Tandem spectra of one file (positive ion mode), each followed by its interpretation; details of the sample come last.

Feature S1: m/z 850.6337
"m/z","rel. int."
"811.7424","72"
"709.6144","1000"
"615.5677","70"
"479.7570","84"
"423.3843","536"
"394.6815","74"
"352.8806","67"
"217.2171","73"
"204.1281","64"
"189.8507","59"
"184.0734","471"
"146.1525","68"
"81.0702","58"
The ion is C49H89NO8P+. Likely class: Glycerophospholipids. Estimated probability 1.00.
Assigned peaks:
- m/z 81.0702 C6H9+
- m/z 184.0734 C5H15NO4P+
- m/z 217.2171 C13H29O2+
- m/z 423.3843 C27H51O3+
- m/z 709.6144 C47H81O4+

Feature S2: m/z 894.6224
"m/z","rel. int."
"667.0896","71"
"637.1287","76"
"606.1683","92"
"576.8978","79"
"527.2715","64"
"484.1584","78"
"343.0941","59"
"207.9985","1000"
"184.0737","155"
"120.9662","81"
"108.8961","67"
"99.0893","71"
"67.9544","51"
[M+Na]+ of PS 42:2, C48H90NO10P. Another ion of the same compound would help confirm this. Estimated probability 0.92.
Assigned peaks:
- m/z 207.9985 C3H8NNaO6P+

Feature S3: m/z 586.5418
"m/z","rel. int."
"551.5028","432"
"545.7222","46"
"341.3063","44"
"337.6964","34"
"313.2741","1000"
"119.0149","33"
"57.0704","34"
diacylglycerol; DG 16:0_16:0; C35H68O5; [M+NH4]+.
Assigned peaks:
- m/z 313.2741 C19H37O3+
- m/z 341.3063 C21H41O3+
- m/z 551.5028 C35H67O4+ (H2O + NH3 lost)

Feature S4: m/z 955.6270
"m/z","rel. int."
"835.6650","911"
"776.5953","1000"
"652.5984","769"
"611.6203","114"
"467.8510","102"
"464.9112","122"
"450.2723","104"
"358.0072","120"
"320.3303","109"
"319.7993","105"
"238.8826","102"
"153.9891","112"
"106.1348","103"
Unknown.

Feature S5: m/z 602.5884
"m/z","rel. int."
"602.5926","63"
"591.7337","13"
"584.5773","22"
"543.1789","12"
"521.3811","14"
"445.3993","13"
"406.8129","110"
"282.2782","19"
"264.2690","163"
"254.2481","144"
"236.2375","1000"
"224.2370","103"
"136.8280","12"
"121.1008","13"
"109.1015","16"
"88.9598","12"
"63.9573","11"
The ion is C40H76NO2+. Likely class: Sphingolipids. Estimated probability 0.98.
Assigned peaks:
- m/z 224.2370 C15H30N+
- m/z 236.2375 C16H30N+
- m/z 254.2481 C16H32NO+
- m/z 264.2690 C18H34N+
- m/z 602.5926 precursor

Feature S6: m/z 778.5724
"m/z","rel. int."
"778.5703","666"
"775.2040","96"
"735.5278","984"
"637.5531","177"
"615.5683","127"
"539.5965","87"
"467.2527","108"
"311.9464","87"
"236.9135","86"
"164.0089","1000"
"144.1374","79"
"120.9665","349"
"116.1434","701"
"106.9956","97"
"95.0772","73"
[M+Na]+ of PE O-38:3, C43H82NO7P. Another ion of the same compound would help confirm this. Estimated probability 0.90.
Assigned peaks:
- m/z 116.1434 C7H18N+
- m/z 164.0089 C2H8NNaO4P+
- m/z 467.2527 C23H41NaO6P+
- m/z 615.5683 C39H76NaO3+
- m/z 637.5531 C41H74NaO3+
- m/z 778.5703 precursor

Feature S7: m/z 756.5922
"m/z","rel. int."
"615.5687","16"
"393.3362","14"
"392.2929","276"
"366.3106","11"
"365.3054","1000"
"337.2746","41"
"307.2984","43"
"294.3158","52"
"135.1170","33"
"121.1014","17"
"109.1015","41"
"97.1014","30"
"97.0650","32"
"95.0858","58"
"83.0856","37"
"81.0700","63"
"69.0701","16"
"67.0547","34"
Likely formula C43H82NO7P ([M+H]+, ion C43H83NO7P+). Likely class: Glycerophospholipids. Estimated probability 0.99.
Assigned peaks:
- m/z 81.0700 C6H9+
- m/z 95.0858 C7H11+
- m/z 109.1015 C8H13+
- m/z 294.3158 C20H40N+
- m/z 337.2746 C21H37O3+
- m/z 365.3054 C23H41O3+
- m/z 392.2929 C20H43NO4P+

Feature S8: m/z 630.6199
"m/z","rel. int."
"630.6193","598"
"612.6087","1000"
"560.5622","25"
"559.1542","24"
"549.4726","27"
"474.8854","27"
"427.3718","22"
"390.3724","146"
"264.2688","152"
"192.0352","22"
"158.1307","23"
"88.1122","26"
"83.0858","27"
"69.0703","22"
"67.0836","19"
The ion is C42H80NO2+. Estimated probability 0.99.
Assigned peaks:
- m/z 264.2688 C18H34N+
- m/z 390.3724 C26H48NO+
- m/z 612.6087 C42H78NO+ (H2O lost)
- m/z 630.6193 precursor

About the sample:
Organism: Homo sapiens
Instrument: Thermo Q Exactive Orbitrap
Extract: butanol-methanol (1:1)
Strain: LNCaP AI
Method: positive polarity, reversed-phase C18
Material: LNCaP AI cells
This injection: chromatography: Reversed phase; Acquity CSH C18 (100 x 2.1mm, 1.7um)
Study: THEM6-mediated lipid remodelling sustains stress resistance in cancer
